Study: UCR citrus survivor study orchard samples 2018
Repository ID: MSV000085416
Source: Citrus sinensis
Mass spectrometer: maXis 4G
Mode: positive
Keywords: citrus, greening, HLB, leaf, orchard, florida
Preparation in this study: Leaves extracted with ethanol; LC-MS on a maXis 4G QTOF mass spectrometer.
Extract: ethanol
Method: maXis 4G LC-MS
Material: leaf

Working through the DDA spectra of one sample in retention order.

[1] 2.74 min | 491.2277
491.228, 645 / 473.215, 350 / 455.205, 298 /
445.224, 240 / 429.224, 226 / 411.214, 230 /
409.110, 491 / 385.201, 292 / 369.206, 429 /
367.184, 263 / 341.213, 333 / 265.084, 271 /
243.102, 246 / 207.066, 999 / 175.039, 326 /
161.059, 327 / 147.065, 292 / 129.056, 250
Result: The ion is C26H35O9+.
Candidates for C26H34O9 [M+H]+, with the chance of each: Deacetylnomilinic acid, CC(C)(O)C1CC(=O)C2(C)C(CCC3(C)C(c4ccoc4)OC(=O)C4OC432)C1(C)C(O)CC(=O)O (17%); other (83%)
Annotated peaks: 147.065: C6H11O4+; 161.059: C10H9O2+; 175.039: C10H7O3+; 207.066: C11H11O4+; 243.102: C15H15O3+; 369.206: C23H29O4+ (loss of C3H6O5); 385.201: C23H29O5+ (loss of C3H6O4); 411.214: C25H31O5+ (loss of CH4O4); 445.224: C25H33O7+ (loss of CH2O2); 455.205: C26H31O7+ (loss of 2 H2O); 473.215: C26H33O8+ (loss of H2O); 491.228: C26H35O9+ precursor

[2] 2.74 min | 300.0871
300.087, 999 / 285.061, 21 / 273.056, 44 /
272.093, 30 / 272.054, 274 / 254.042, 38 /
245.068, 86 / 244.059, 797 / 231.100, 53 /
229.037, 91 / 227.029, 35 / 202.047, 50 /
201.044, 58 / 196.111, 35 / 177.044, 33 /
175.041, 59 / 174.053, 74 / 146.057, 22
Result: Likely formula C16H13NO5 ([M+H]+, ion C16H14NO5+).
Annotated peaks: 229.037: C12H7NO4+•; 244.059: C13H10NO4+ (loss of C3H4O); 245.068: C13H11NO4+•; 272.054: C14H10NO5+ (loss of C2H4); 300.087: C16H14NO5+ precursor

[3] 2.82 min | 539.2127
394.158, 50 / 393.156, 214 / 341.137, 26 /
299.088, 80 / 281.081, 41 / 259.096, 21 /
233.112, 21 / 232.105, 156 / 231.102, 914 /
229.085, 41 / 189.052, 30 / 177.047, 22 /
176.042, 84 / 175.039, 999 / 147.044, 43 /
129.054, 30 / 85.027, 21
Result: Likely formula C26H34O12 ([M+H]+, ion C26H35O12+).
Candidates for C26H34O12 [M+H]+, with the chance of each: CC(C)=CCc1c(OC2OC(COC3OC(C)C(O)C(O)C3O)C(O)C(O)C2O)ccc2ccc(=O)oc12 (in silico) (18%); other (82%)
Annotated peaks: 147.044: C9H7O2+; 175.039: C10H7O3+; 229.085: C14H13O3+; 231.102: C14H15O3+; 281.081: C17H13O4+; 393.156: C20H25O8+ (loss of C6H10O4)

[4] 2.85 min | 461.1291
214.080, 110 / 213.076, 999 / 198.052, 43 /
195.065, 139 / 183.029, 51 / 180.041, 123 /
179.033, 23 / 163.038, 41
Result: The ion is C19H25O13+.
Annotated peaks: 163.038: C9H7O3+; 180.041: C9H8O4+•; 183.029: C8H7O5+; 195.065: C10H11O4+; 213.076: C10H13O5+

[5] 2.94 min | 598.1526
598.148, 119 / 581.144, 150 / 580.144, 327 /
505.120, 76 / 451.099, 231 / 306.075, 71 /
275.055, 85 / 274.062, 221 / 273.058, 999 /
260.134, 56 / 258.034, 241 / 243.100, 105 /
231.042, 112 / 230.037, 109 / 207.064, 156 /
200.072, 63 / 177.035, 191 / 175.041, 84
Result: Level 4: C22H24FN7O12 | [M+H]+.
Annotated peaks: 177.035: C10H6FO2+; 200.072: C9H11FNO3+; 260.134: C9H18N5O4+; 580.144: C22H23FN7O11+ (loss of H2O); 598.148: C22H25FN7O12+ precursor

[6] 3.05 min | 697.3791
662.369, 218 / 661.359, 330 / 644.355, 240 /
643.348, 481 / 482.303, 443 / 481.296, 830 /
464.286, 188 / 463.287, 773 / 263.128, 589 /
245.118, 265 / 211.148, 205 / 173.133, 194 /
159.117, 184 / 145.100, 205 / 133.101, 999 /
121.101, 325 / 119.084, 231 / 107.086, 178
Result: The ion is C36H57O13+.
Annotated peaks: 107.086: C8H11+; 121.101: C9H13+; 133.101: C10H13+; 145.100: C11H13+; 159.117: C12H15+; 173.133: C13H17+; 211.148: C16H19+; 245.118: C15H17O3+; 263.128: C15H19O4+; 482.303: C30H42O5+•; 643.348: C36H51O10+ (loss of 3 H2O); 644.355: C36H52O10+•; 661.359: C36H53O11+ (loss of 2 H2O)

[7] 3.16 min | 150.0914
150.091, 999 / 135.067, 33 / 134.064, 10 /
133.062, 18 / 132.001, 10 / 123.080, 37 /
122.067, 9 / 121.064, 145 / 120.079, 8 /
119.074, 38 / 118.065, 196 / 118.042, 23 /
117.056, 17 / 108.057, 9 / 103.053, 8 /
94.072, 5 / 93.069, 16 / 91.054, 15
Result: The ion is C9H12NO+.
Annotated peaks: 91.054: C7H7+ (loss of C2H5NO); 93.069: C7H9+ (loss of C2H3NO); 118.042: C8H6O+•; 118.065: C8H8N+ (loss of CH4O); 119.074: C8H9N+•; 121.064: C8H9O+ (loss of CH3N); 123.080: C8H11O+ (loss of HCN); 135.067: C8H9NO+•; 150.091: C9H12NO+ precursor

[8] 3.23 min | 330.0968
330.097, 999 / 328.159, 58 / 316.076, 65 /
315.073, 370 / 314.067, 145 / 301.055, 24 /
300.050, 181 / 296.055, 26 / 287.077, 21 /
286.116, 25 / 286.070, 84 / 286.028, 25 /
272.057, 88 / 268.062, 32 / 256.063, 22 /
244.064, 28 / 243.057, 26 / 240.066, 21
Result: Likely formula C17H15NO6 ([M+H]+, ion C17H16NO6+).
Candidates for C17H15NO6 [M+H]+, with the chance of each: COc1c2c(cc3c1c(=O)c1ccc(O)c(OC)c1n3C)OCO2 (24%); other (76%)
Annotated peaks: 240.066: C14H10NO3+ (loss of C3H6O3); 272.057: C14H10NO5+ (loss of C3H6O); 286.070: C15H12NO5+ (loss of C2H4O); 296.055: C16H10NO5+ (loss of CH6O); 300.050: C15H10NO6+ (loss of C2H6); 314.067: C16H12NO6+ (loss of CH4); 315.073: C16H13NO6+•; 330.097: C17H16NO6+ precursor
